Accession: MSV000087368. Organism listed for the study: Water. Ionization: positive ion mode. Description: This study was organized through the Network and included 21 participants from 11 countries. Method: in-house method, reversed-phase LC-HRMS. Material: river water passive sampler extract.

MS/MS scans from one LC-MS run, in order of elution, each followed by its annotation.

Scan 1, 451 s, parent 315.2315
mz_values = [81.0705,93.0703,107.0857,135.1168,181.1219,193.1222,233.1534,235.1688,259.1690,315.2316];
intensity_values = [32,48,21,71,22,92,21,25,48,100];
assignment = ["C6H9+","C7H9+","C8H11+","C10H15+ (C11H16O2 lost)","C11H17O2+ (C10H14 lost)","C12H17O2+ (C9H14 lost)","C15H21O2+ (C6H10 lost)","C15H23O2+ (C6H8 lost)","C17H23O2+ (C4H8 lost)","C21H31O2+ precursor"]
-> Ion C21H31O2+, likely [M+H]+ of C21H30O2; structure open. Estimated probability 0.95.
Structure candidates for C21H30O2 [M+H]+, most likely first: 0.21 delta9-Tetrahydrocannabinol, CCCCCc1cc(O)c2c(c1)OC(C)(C)C1CCC(C)=CC21; 0.19 Cannabidiol, C=C(C)C1CCC(C)=CC1c1c(O)cc(CCCCC)cc1O; 0.04 Isotetrahydrocannabinol, C=C(C)C1CCC2(C)CC1c1c(O)cc(CCCCC)cc1O2; 0.04 C=C(C)C1CCC=C(C)C1c1c(O)cc(CCCCC)cc1O; 0.04 CC=CC1CCC(C)=CC1c1c(O)cc(CCCCC)cc1O; 0.48 something else

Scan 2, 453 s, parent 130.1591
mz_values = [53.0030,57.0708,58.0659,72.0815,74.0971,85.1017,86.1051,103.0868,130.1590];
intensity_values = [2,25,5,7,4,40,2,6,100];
assignment = ["","C4H9+ (C4H11N lost)","C3H8N+ (C5H12 lost)","C4H10N+ (C4H10 lost)","C4H12N+ (C4H8 lost)","C6H13+ (C2H7N lost)","","","C8H20N+ precursor"]
-> Ion formula C8H20N+; adduct and structure open. Class: Organonitrogen compounds. Estimated probability 0.97.

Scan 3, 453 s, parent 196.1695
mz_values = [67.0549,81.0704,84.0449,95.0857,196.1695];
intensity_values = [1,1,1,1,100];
assignment = ["C5H7+ (C7H15NO lost)","C6H9+ (C6H13NO lost)","C4H6NO+ (C8H16 lost)","C7H11+ (C5H11NO lost)","C12H22NO+ precursor"]
-> Ion formula C12H22NO+; adduct and structure open. Estimated probability 1.00.
Structure candidates for C12H21NO [M+H]+, most likely first: 0.07 N-prop-2-ynylnonanamide, C#CCNC(=O)CCCCCCCC; 0.05 CCCCCC=CCC1CCC(=O)N1 (in silico); 0.88 something else

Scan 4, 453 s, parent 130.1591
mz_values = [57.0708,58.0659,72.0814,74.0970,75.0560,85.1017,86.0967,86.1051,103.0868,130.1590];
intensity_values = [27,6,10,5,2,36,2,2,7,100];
assignment = ["C4H9+ (C4H11N lost)","C3H8N+ (C5H12 lost)","C4H10N+ (C4H10 lost)","C4H12N+ (C4H8 lost)","","C6H13+ (C2H7N lost)","C5H12N+ (C3H8 lost)","","","C8H20N+ precursor"]
-> Ion formula C8H20N+; adduct and structure open. Class: Organonitrogen compounds. Estimated probability 0.97.

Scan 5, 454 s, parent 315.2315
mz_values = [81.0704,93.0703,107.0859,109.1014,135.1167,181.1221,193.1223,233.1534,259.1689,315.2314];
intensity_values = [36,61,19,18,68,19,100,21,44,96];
assignment = ["C6H9+","C7H9+","C8H11+","C8H13+","C10H15+ (C11H16O2 lost)","C11H17O2+ (C10H14 lost)","C12H17O2+ (C9H14 lost)","C15H21O2+ (C6H10 lost)","C17H23O2+ (C4H8 lost)","C21H31O2+ precursor"]
-> Ion C21H31O2+, likely [M+H]+ of C21H30O2; structure open. Estimated probability 0.95.
Structure candidates for C21H30O2 [M+H]+, most likely first: 0.21 delta9-Tetrahydrocannabinol, CCCCCc1cc(O)c2c(c1)OC(C)(C)C1CCC(C)=CC21; 0.19 Cannabidiol, C=C(C)C1CCC(C)=CC1c1c(O)cc(CCCCC)cc1O; 0.04 Isotetrahydrocannabinol, C=C(C)C1CCC2(C)CC1c1c(O)cc(CCCCC)cc1O2; 0.04 C=C(C)C1CCC=C(C)C1c1c(O)cc(CCCCC)cc1O; 0.04 CC=CC1CCC(C)=CC1c1c(O)cc(CCCCC)cc1O; 0.48 something else

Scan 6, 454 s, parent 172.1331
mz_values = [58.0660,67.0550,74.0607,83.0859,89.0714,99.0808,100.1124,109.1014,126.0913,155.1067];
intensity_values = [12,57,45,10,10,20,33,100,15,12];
assignment = ["","C5H7+ (C4H11NO2 lost)","","C6H11+ (C3H7NO2 lost)","","C6H11O+ (C3H7NO lost)","","C8H13+ (CH5NO2 lost)","","C9H15O2+ (NH3 lost)"]
-> Ion formula C9H18NO2+; adduct and structure open. Estimated probability 1.00.

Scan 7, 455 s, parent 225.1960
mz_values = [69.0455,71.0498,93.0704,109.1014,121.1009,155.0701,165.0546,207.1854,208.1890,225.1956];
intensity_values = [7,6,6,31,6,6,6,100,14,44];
assignment = ["C3H5N2+ (C10H20O lost)","C4H7O+ (C9H18N2 lost)","C7H9+ (C6H16N2O lost)","C8H13+ (C5H12N2O lost)","C9H13+ (C4H12N2O lost)","","","C13H23N2+ (H2O lost)","","C13H25N2O+ precursor"]
-> Ion C13H25N2O+, likely [M+H]+ of C13H24N2O; structure open. Estimated probability 0.95.

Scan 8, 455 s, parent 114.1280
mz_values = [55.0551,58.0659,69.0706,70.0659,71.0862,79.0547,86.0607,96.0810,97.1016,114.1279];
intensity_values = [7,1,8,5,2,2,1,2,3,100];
assignment = ["C4H7+ (C3H9N lost)","C3H8N+ (C4H8 lost)","C5H9+ (C2H7N lost)","C4H8N+ (C3H8 lost)","C5H11+ (C2H5N lost)","","","","C7H13+ (NH3 lost)","C7H16N+ precursor"]
-> Ion C7H16N+, likely [M+H]+ of C7H15N; structure open. Estimated probability 0.99.
Structure candidates for C7H15N [M+H]+, most likely first: 0.10 Azocane, C1CCCNCCC1; 0.04 2,6-Dimethylpiperidine, CC1CCCC(C)N1; 0.03 hept-6-en-1-amine, C=CCCCCCN; 0.03 N-ethenyl-3-methylbutan-1-amine, C=CNCCC(C)C; 0.80 something else

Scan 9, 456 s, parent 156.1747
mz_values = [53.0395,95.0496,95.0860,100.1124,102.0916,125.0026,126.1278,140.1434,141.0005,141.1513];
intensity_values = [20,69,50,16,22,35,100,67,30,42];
assignment = ["C4H5+ (C6H17N lost)","","","C6H14N+ (C4H8 lost)","","","C8H16N+ (C2H6 lost)","C9H18N+ (CH4 lost)","",""]
-> Ion formula C10H22N+; adduct and structure open. Estimated probability 0.98.

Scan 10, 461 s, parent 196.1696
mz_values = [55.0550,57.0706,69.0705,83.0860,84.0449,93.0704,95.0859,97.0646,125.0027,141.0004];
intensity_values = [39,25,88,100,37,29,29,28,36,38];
assignment = ["C4H7+ (C8H15NO lost)","C4H9+ (C8H13NO lost)","C5H9+ (C7H13NO lost)","C6H11+ (C6H11NO lost)","C4H6NO+ (C8H16 lost)","C7H9+ (C5H13NO lost)","C7H11+ (C5H11NO lost)","C6H9O+ (C6H13N lost)","",""]
-> Ion formula C12H22NO+; adduct and structure open. Estimated probability 0.99.

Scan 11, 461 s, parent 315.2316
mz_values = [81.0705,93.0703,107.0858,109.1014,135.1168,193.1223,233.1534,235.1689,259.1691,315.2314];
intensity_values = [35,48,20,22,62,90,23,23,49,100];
assignment = ["C6H9+","C7H9+","C8H11+","C8H13+","C10H15+ (C11H16O2 lost)","C12H17O2+ (C9H14 lost)","C15H21O2+ (C6H10 lost)","C15H23O2+ (C6H8 lost)","C17H23O2+ (C4H8 lost)","C21H31O2+ precursor"]
-> Ion C21H31O2+, likely [M+H]+ of C21H30O2; structure open. Estimated probability 0.95.
Structure candidates for C21H30O2 [M+H]+, most likely first: 0.21 delta9-Tetrahydrocannabinol, CCCCCc1cc(O)c2c(c1)OC(C)(C)C1CCC(C)=CC21; 0.19 Cannabidiol, C=C(C)C1CCC(C)=CC1c1c(O)cc(CCCCC)cc1O; 0.04 Isotetrahydrocannabinol, C=C(C)C1CCC2(C)CC1c1c(O)cc(CCCCC)cc1O2; 0.04 C=C(C)C1CCC=C(C)C1c1c(O)cc(CCCCC)cc1O; 0.04 CC=CC1CCC(C)=CC1c1c(O)cc(CCCCC)cc1O; 0.48 something else

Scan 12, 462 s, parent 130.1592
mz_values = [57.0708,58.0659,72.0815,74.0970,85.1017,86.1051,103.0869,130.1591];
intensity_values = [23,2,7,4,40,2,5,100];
assignment = ["C4H9+ (C4H11N lost)","C3H8N+ (C5H12 lost)","C4H10N+ (C4H10 lost)","C4H12N+ (C4H8 lost)","C6H13+ (C2H7N lost)","","","C8H20N+ precursor"]
-> Ion formula C8H20N+; adduct and structure open. Class: Organonitrogen compounds. Estimated probability 0.97.

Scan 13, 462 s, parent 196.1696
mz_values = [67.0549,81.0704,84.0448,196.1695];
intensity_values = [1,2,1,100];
assignment = ["C5H7+ (C7H15NO lost)","C6H9+ (C6H13NO lost)","C4H6NO+ (C8H16 lost)","C12H22NO+ precursor"]
-> Ion formula C12H22NO+; adduct and structure open. Estimated probability 1.00.

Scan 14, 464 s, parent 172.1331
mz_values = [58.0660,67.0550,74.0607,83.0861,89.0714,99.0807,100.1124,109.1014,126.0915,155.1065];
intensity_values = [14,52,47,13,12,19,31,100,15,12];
assignment = ["","C5H7+ (C4H11NO2 lost)","","C6H11+ (C3H7NO2 lost)","","C6H11O+ (C3H7NO lost)","","C8H13+ (CH5NO2 lost)","","C9H15O2+ (NH3 lost)"]
-> Ion formula C9H18NO2+; adduct and structure open. Estimated probability 1.00.

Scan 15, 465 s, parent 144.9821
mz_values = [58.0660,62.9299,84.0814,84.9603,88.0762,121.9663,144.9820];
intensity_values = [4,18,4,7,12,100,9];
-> No confident match or formula.

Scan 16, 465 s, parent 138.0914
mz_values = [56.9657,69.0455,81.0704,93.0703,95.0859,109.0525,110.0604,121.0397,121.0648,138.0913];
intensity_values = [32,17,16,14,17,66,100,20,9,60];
assignment = ["","","C6H9+ (C2H3NO lost)","C7H9+ (CH3NO lost)","C7H11+ (HNCO lost)","C6H7NO+•","C6H8NO+ (C2H4 lost)","","C8H9O+ (NH3 lost)","C8H12NO+ precursor"]
-> Ion C8H12NO+, likely [M+H]+ of C8H11NO; structure open. Estimated probability 0.94.
Structure candidates for C8H11NO [M+H]+, most likely first: 0.15 4-(ethylamino)phenol, CCNc1ccc(O)cc1; 0.85 something else

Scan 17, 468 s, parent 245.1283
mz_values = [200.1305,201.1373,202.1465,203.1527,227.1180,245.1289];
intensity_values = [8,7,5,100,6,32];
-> Unknown.

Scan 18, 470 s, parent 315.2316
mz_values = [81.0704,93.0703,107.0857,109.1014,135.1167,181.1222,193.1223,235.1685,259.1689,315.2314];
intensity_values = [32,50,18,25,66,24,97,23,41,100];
assignment = ["C6H9+","C7H9+","C8H11+","C8H13+","C10H15+ (C11H16O2 lost)","C11H17O2+ (C10H14 lost)","C12H17O2+ (C9H14 lost)","C15H23O2+ (C6H8 lost)","C17H23O2+ (C4H8 lost)","C21H31O2+ precursor"]
-> Ion C21H31O2+, likely [M+H]+ of C21H30O2; structure open. Estimated probability 0.95.
Structure candidates for C21H30O2 [M+H]+, most likely first: 0.21 delta9-Tetrahydrocannabinol, CCCCCc1cc(O)c2c(c1)OC(C)(C)C1CCC(C)=CC21; 0.19 Cannabidiol, C=C(C)C1CCC(C)=CC1c1c(O)cc(CCCCC)cc1O; 0.04 Isotetrahydrocannabinol, C=C(C)C1CCC2(C)CC1c1c(O)cc(CCCCC)cc1O2; 0.04 C=C(C)C1CCC=C(C)C1c1c(O)cc(CCCCC)cc1O; 0.04 CC=CC1CCC(C)=CC1c1c(O)cc(CCCCC)cc1O; 0.48 something else

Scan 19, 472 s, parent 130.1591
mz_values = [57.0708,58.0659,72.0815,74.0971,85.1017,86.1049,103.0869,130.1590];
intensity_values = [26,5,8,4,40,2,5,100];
assignment = ["C4H9+ (C4H11N lost)","C3H8N+ (C5H12 lost)","C4H10N+ (C4H10 lost)","C4H12N+ (C4H8 lost)","C6H13+ (C2H7N lost)","","","C8H20N+ precursor"]
-> Ion formula C8H20N+; adduct and structure open. Class: Organonitrogen compounds. Estimated probability 0.97.

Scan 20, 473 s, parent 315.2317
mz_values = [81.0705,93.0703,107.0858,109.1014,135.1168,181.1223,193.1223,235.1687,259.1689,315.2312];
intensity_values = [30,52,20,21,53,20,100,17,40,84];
assignment = ["C6H9+","C7H9+","C8H11+","C8H13+","C10H15+ (C11H16O2 lost)","C11H17O2+ (C10H14 lost)","C12H17O2+ (C9H14 lost)","C15H23O2+ (C6H8 lost)","C17H23O2+ (C4H8 lost)","C21H31O2+ precursor"]
-> Ion C21H31O2+, likely [M+H]+ of C21H30O2; structure open. Estimated probability 0.95.
Structure candidates for C21H30O2 [M+H]+, most likely first: 0.21 delta9-Tetrahydrocannabinol, CCCCCc1cc(O)c2c(c1)OC(C)(C)C1CCC(C)=CC21; 0.19 Cannabidiol, C=C(C)C1CCC(C)=CC1c1c(O)cc(CCCCC)cc1O; 0.04 Isotetrahydrocannabinol, C=C(C)C1CCC2(C)CC1c1c(O)cc(CCCCC)cc1O2; 0.04 C=C(C)C1CCC=C(C)C1c1c(O)cc(CCCCC)cc1O; 0.04 CC=CC1CCC(C)=CC1c1c(O)cc(CCCCC)cc1O; 0.48 something else
